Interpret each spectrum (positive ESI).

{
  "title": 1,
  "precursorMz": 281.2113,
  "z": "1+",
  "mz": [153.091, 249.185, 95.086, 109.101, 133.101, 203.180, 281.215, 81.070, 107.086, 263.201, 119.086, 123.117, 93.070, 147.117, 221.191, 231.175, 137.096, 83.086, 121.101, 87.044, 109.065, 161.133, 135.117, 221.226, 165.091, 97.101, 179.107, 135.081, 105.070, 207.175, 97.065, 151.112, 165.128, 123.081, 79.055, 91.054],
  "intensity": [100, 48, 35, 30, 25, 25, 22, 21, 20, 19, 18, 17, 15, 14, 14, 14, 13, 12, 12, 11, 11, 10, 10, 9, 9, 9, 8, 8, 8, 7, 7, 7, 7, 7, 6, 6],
  "assignment": ["C9H13O2+ (C8H16O lost)", "C16H25O2+ (CH4O lost)", "C7H11+ (C10H18O3 lost)", "C8H13+ (C9H16O3 lost)", "C10H13+ (C7H16O3 lost)", "C15H23+ (C2H6O3 lost)", "C17H29O3+ precursor", "C6H9+", "C8H11+ (C9H18O3 lost)", "C17H27O2+ (H2O lost)", "C9H11+ (C8H18O3 lost)", "C9H15+ (C8H14O3 lost)", "C7H9+ (C10H20O3 lost)", "C11H15+ (C6H14O3 lost)", "C15H25O+ (C2H4O2 lost)", "C16H23O+ (CH6O2 lost)", "C9H13O+ (C8H16O2 lost)", "C6H11+ (C11H18O3 lost)", "C9H13+ (C8H16O3 lost)", "C4H7O2+ (C13H22O lost)", "C7H9O+ (C10H20O2 lost)", "C12H17+ (C5H12O3 lost)", "C10H15+ (C7H14O3 lost)", "", "C10H13O2+ (C7H16O lost)", "C7H13+ (C10H16O3 lost)", "C11H15O2+ (C6H14O lost)", "C9H11O+ (C8H18O2 lost)", "C8H9+ (C9H20O3 lost)", "C14H23O+ (C3H6O2 lost)", "C6H9O+ (C11H20O2 lost)", "C10H15O+ (C7H14O2 lost)", "C11H17O+ (C6H12O2 lost)", "C8H11O+ (C9H18O2 lost)", "C6H7+", "C7H7+ (C10H22O3 lost)"]
}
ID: Composition C17H29O3+; not identified further. Confidence 0.99. tR 10.6 min.

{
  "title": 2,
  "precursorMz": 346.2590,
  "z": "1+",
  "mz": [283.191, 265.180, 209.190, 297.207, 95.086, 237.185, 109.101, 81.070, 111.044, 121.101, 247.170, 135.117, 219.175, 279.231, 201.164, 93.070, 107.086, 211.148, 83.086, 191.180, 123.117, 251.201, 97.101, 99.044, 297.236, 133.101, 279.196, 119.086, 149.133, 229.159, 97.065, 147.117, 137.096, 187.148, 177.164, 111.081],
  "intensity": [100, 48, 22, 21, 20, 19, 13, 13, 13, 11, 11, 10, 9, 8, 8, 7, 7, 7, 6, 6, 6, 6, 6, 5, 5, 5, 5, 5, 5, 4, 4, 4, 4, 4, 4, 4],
  "assignment": ["C16H27O4+ (C2H9NO lost)", "C16H25O3+ (C2H11NO2 lost)", "C14H25O+ (C4H11NO4 lost)", "C17H29O4+ (CH7NO lost)", "C7H11+", "C15H25O2+ (C3H11NO3 lost)", "C8H13+", "C6H9+", "C6H7O2+", "C9H13+", "C16H23O2+ (C2H13NO3 lost)", "C10H15+", "C15H23O+ (C3H13NO4 lost)", "", "C15H21+ (C3H15NO5 lost)", "C7H9+", "C8H11+", "", "C6H11+", "", "C9H15+", "C16H27O2+ (C2H9NO3 lost)", "C7H13+", "C5H7O2+", "", "C10H13+", "C17H27O3+ (CH9NO2 lost)", "C9H11+", "C11H17+ (C7H19NO5 lost)", "C16H21O+ (C2H15NO4 lost)", "C6H9O+", "C11H15+ (C7H21NO5 lost)", "C9H13O+", "C14H19+ (C4H17NO5 lost)", "C13H21+ (C5H15NO5 lost)", "C7H11O+"]
}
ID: Ion C18H36NO5+, likely [M+NH4]+ of C18H32O5; structure open. Confidence 0.97. tR 10.6 min.

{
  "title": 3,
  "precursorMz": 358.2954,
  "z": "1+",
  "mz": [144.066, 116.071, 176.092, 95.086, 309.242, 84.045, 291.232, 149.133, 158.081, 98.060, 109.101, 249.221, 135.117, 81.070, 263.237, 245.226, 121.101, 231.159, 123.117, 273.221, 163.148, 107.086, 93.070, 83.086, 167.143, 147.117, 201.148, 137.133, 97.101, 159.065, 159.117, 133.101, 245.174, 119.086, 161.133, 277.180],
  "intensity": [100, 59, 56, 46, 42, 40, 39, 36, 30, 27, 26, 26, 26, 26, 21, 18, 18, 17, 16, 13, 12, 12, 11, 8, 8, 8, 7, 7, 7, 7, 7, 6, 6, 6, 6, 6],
  "assignment": ["", "", "C7H14NO4+ (C13H26 lost)", "C7H11+", "C19H33O3+ (CH7NO lost)", "", "C19H31O2+ (CH9NO2 lost)", "C11H17+", "C7H12NO3+", "", "C8H13+", "C17H29O+ (C3H11NO3 lost)", "C10H15+", "C6H9+", "C18H31O+ (C2H9NO3 lost)", "C18H29+ (C2H11NO4 lost)", "C9H13+", "C12H23O4+ (C8H17N lost)", "C9H15+", "C19H29O+ (CH11NO3 lost)", "C12H19+ (C8H21NO4 lost)", "C8H11+", "C7H9+", "C6H11+", "C11H19O+ (C9H21NO3 lost)", "C11H15+", "C11H21O3+ (C9H19NO lost)", "C10H17+", "C7H13+", "C7H11O4+ (C13H29N lost)", "C12H15+ (C8H25NO4 lost)", "C10H13+", "C13H25O4+ (C7H15N lost)", "C9H11+", "C12H17+ (C8H23NO4 lost)", ""]
}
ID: Tentative composition C20H40NO4+. Confidence 0.80. tR 10.6 min.

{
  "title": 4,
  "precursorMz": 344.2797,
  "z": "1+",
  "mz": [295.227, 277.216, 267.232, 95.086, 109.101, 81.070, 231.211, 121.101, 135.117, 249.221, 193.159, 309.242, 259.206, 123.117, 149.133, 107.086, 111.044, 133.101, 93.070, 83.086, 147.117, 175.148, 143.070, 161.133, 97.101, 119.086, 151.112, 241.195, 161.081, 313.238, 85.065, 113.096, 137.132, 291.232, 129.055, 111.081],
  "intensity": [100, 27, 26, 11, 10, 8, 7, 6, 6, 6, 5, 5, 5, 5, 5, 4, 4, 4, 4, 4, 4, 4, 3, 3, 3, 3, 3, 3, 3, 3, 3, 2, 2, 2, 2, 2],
  "assignment": ["C18H31O3+ (CH7NO lost)", "C18H29O2+ (CH9NO2 lost)", "C17H31O2+ (C2H7NO2 lost)", "C7H11+", "C8H13+", "C6H9+", "C17H27+ (C2H11NO4 lost)", "C9H13+", "C10H15+", "C17H29O+ (C2H9NO3 lost)", "", "C19H33O3+ (H2O + NH3 lost)", "C18H27O+ (CH11NO3 lost)", "C9H15+", "C11H17+ (C8H21NO4 lost)", "C8H11+", "C6H7O2+", "C10H13+", "", "", "", "", "", "", "", "", "", "", "", "", "", "", "", "", "", ""]
}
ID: Composition C19H38NO4+; not identified further. Likely class: Fatty Acyls. Confidence 1.00. tR 10.6 min.

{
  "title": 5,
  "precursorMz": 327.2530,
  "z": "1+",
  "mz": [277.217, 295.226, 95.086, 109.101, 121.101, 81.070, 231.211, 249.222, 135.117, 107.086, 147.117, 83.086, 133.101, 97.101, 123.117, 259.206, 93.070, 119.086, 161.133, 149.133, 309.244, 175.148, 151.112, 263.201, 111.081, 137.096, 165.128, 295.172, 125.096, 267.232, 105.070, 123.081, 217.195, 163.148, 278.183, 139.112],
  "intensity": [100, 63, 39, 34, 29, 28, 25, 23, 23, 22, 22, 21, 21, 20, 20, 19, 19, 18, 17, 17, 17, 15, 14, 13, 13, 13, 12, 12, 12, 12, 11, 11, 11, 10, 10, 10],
  "assignment": ["C18H29O2+ (CH6O2 lost)", "C18H31O3+ (CH4O lost)", "C7H11+", "C8H13+", "C9H13+", "C6H9+", "C17H27+ (C2H8O4 lost)", "C17H29O+ (C2H6O3 lost)", "C10H15+ (C9H20O4 lost)", "C8H11+", "C11H15+ (C8H20O4 lost)", "C6H11+", "C10H13+ (C9H22O4 lost)", "C7H13+", "C9H15+", "C18H27O+ (CH8O3 lost)", "C7H9+", "C9H11+", "C12H17+ (C7H18O4 lost)", "C11H17+ (C8H18O4 lost)", "C19H33O3+ (H2O lost)", "C13H19+ (C6H16O4 lost)", "C10H15O+ (C9H20O3 lost)", "C17H27O2+ (C2H8O2 lost)", "C7H11O+", "C9H13O+ (C10H22O3 lost)", "C11H17O+ (C8H18O3 lost)", "", "C8H13O+", "C17H31O2+ (C2H4O2 lost)", "C8H9+", "C8H11O+", "C16H25+ (C3H10O4 lost)", "C12H19+ (C7H16O4 lost)", "", "C9H15O+ (C10H20O3 lost)"]
}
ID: Ion C19H35O4+, likely [M+H]+ of C19H34O4; structure open. Confidence 0.89. tR 10.6 min.

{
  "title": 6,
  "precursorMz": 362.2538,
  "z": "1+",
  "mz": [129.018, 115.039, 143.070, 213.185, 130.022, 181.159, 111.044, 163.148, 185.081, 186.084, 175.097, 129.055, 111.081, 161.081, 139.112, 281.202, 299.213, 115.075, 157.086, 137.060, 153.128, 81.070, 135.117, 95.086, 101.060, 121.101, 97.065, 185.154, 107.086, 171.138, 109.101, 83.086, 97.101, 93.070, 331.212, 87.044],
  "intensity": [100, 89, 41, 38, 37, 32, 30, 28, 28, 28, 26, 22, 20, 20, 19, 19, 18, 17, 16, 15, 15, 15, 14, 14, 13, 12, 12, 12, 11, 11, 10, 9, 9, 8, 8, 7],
  "assignment": ["C5H5O4+", "C5H7O3+", "C7H11O3+", "C13H25O2+ (C5H11NO4 lost)", "", "C12H21O+ (C6H15NO5 lost)", "C6H7O2+", "C12H19+ (C6H17NO6 lost)", "C9H13O4+ (C9H23NO2 lost)", "", "C8H15O4+ (C10H21NO2 lost)", "C6H9O3+", "C7H11O+", "C7H13O4+", "C9H15O+", "", "", "C6H11O2+", "C8H13O3+", "C8H9O2+", "C10H17O+", "C6H9+", "C10H15+", "C7H11+", "C5H9O2+", "C9H13+", "C6H9O+", "C11H21O2+ (C7H15NO4 lost)", "C8H11+", "C10H19O2+ (C8H17NO4 lost)", "C8H13+", "C6H11+", "C7H13+", "C7H9+", "C17H31O6+ (CH5N lost)", "C4H7O2+"]
}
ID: Ion C18H36NO6+, likely [M+NH4]+ of C18H32O6; structure open. Confidence 0.91. tR 10.7 min.

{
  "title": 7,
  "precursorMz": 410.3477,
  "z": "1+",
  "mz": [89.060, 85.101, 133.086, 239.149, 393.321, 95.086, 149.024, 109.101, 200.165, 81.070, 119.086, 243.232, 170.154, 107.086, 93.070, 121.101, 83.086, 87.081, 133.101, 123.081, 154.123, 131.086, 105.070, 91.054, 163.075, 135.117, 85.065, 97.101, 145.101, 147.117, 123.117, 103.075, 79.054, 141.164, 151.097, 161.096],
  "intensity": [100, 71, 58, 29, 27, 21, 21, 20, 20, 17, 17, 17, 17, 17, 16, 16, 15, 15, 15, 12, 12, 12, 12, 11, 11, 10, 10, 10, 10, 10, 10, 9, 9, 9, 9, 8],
  "assignment": ["", "C6H13+", "", "C10H23O6+ (C11H25N lost)", "C21H45O6+ (NH3 lost)", "C7H11+", "", "C8H13+", "C11H22NO2+", "C6H9+", "C9H11+", "", "C10H20NO+", "C8H11+", "C7H9+", "C9H13+", "C6H11+", "C5H11O+", "C10H13+", "C8H11O+", "C9H16NO+", "C10H11+", "C8H9+", "C7H7+", "", "C10H15+", "C5H9O+", "C7H13+", "C11H13+", "C11H15+", "C9H15+", "C5H11O2+", "C6H7+", "C10H21+", "C6H15O4+", "C11H13O+"]
}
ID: Ion C21H48NO6+, likely [M+NH4]+ of C21H44O6; structure open. Likely class: Organooxygen compounds. Confidence 0.95. tR 10.7 min.
Structure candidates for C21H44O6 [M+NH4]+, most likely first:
  2-[2-[2-[2-(2-undecoxyethoxy)ethoxy]ethoxy]ethoxy]ethanol, CCCCCCCCCCCOCCOCCOCCOCCOCCO, p=0.17
  something else, p=0.83

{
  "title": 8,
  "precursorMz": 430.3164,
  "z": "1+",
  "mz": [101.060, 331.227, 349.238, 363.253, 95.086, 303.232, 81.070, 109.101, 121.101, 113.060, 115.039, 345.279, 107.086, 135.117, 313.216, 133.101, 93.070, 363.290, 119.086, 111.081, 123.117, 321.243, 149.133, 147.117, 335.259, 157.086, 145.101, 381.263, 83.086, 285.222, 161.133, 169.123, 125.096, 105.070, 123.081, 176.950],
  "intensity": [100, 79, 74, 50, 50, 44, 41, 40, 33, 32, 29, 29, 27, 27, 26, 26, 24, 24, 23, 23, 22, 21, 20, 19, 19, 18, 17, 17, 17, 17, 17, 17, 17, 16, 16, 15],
  "assignment": ["C5H9O2+", "C21H31O3+ (C2H13NO3 lost)", "C21H33O4+ (C2H11NO2 lost)", "C22H35O4+ (CH9NO2 lost)", "C7H11+", "C20H31O2+ (C3H13NO4 lost)", "C6H9+", "C8H13+", "C9H13+", "C6H9O2+", "C5H7O3+", "", "C8H11+", "C10H15+", "C21H29O2+ (C2H15NO4 lost)", "C10H13+", "C7H9+", "", "C9H11+", "C7H11O+", "C9H15+", "C20H33O3+ (C3H11NO3 lost)", "C11H17+", "C11H15+", "C21H35O3+ (C2H9NO3 lost)", "C8H13O3+", "C11H13+", "C22H37O5+ (CH7NO lost)", "C6H11+", "C20H29O+ (C3H15NO5 lost)", "C12H17+", "C10H17O2+", "C8H13O+", "C8H9+", "C8H11O+", ""]
}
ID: Ion C23H44NO6+, likely [M+NH4]+ of C23H40O6; structure open. Confidence 0.95. tR 10.7 min.

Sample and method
Acquired on: Q Exactive
Run type: standard
Material: DOM standard
Data set: Moorea2021 Diel PearlJam Recharge
Keywords: Coral reefs, DOM
